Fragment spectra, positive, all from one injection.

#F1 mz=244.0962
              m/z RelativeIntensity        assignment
           81.070                 4 C6H9+ (C8H5NO3 lost)
           95.086                 3
           97.065                 3 C6H9O+ (C8H5NO2 lost)
           99.081                 3
          107.086                 3 C8H11+ (C6H3NO3 lost)
          123.080                 4 C8H11O+ (C6H3NO2 lost)
          149.096                 4
          198.091                30 C13H12NO+ (CH2O2 lost)
          198.989                 6
          199.096                 5
          220.906                 5
          226.086                20 C14H12NO2+ (H2O lost)
          227.090                 3
          244.097               100 C14H14NO3+ (precursor)
Interpretation: Likely formula C14H13NO3 ([M+H]+, ion C14H14NO3+). RT = 0.9 min

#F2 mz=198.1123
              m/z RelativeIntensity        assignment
           69.070                16 C5H9+ (C5H7NO3 lost)
           74.097                43 C4H12N+ (C6H4O3 lost)
           85.065               100 C5H9O+ (C5H7NO2 lost)
           93.070                12 C7H9+ (C3H7NO3 lost)
           95.049                16 C6H7O+ (C4H9NO2 lost)
          100.076                11 C5H10NO+ (C5H6O2 lost)
          106.992                13
          125.003                17
          140.047                40        C7H8O3+•
          151.039                10
          158.003                14
          174.985                34
          181.087                12 C10H13O3+ (NH3 lost)
          198.112                13 C10H16NO3+ (precursor)
Interpretation: Ion formula C10H16NO3+; adduct and structure open. RT = 1.2 min

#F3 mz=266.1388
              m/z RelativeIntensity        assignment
           57.070                 5           C4H9+
           73.029                 7 C3H5O2+ (C11H15NO2 lost)
           84.960                 4
           89.060                 8
           95.086                 6 C7H11+ (C7H9NO4 lost)
           99.044                15 C5H7O2+ (C9H13NO2 lost)
          105.034                 5 C7H5O+ (C7H15NO3 lost)
          109.065                 6 C7H9O+ (C7H11NO3 lost)
          188.107                22 C12H14NO+ (C2H6O3 lost)
          192.102                 6 C11H14NO2+ (C3H6O2 lost)
          220.133                33 C13H18NO2+ (CH2O2 lost)
          220.906                 8
          248.128                16 C14H18NO3+ (H2O lost)
          266.138               100 C14H20NO4+ (precursor)
Interpretation: Ion formula C14H20NO4+; adduct and structure open. RT = 1.4 min

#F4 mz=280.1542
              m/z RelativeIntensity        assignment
           57.070                 3
           80.948                 2
           90.977                 2
           95.086                 2
          149.023                16 C8H5O3+ (C7H17NO lost)
          164.107                17 C10H14NO+ (C5H8O3 lost)
          165.111                 2
          228.914                 2
          231.905                 1
          234.113                46 C13H16NO3+ (C2H6O lost)
          235.116                 7
          262.144               100 C15H20NO3+ (H2O lost)
          263.147                17
          280.154                46 C15H22NO4+ (precursor)
Interpretation: Ion formula C15H22NO4+; adduct and structure open. RT = 1.5 min

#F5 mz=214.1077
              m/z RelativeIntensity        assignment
           59.050                 7 C3H7O+ (C7H9NO3 lost)
           84.960                10
           86.060                 4 C4H8NO+ (C6H8O3 lost)
           88.076                 5 C4H10NO+ (C6H6O3 lost)
           95.086                 7 C7H11+ (C3H5NO4 lost)
           98.060                 7 C5H8NO+ (C5H8O3 lost)
          101.060                34 C5H9O2+ (C5H7NO2 lost)
          126.091                61 C7H12NO+ (C3H4O3 lost)
          127.095                 5
          154.086               100 C8H12NO2+ (C2H4O2 lost)
          155.090                11
          176.938                 5
          182.082                 6 C9H12NO3+ (CH4O lost)
          214.108                 6 C10H16NO4+ (precursor)
Interpretation: Likely formula C10H15NO4 ([M+H]+, ion C10H16NO4+). RT = 1.6 min

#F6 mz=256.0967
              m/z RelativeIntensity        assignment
           84.960                 7
           89.060                 3
          158.928                 5
          176.938                 5
          186.923                 3
          204.933                 6
          212.107               100 C14H14NO+ (CO2 lost)
          213.111                19
          214.918                 3
          232.928                17
          238.086                39 C15H12NO2+ (H2O lost)
          239.090                 8
          250.938                 7
          256.096                31 C15H14NO3+ (precursor)
Interpretation: Likely formula C15H13NO3 ([M+H]+, ion C15H14NO3+). RT = 1.7 min

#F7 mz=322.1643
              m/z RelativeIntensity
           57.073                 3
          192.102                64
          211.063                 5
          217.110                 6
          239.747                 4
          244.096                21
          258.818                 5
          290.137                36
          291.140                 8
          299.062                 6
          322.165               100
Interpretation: Unassigned. RT = 1.7 min

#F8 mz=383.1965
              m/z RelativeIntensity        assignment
          164.107                 4
          166.086                 3
          171.021                 2
          178.086               100      C10H12NO2+
          179.090                10
          181.109                10
          194.117                 3
          340.177                10
          362.310                 2
          383.196                36 C22H27N2O4+ (precursor)
Interpretation: Ion formula C22H27N2O4+; adduct and structure open. This ion alone may not settle the call. RT = 1.8 min

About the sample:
Organism or sample type: Homo sapiens
Acquired on: Q Exactive
Study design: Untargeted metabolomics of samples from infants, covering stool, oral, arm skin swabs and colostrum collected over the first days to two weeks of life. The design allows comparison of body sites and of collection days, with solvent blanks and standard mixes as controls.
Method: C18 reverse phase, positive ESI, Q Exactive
Extract: ethanol-water (9:1)
Accession: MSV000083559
